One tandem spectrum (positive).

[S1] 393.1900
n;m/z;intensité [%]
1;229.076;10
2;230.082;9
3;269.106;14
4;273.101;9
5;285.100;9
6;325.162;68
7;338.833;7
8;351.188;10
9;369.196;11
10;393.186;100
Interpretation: Unassigned. Retention 5.6 min.

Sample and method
Organism: Mus musculus
Instrument: Q Exactive
Material: gallbladder
Extract: methanol-water (1:1)
Method: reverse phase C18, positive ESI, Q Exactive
Dataset: ABX 3D Mouse Plates 1-16
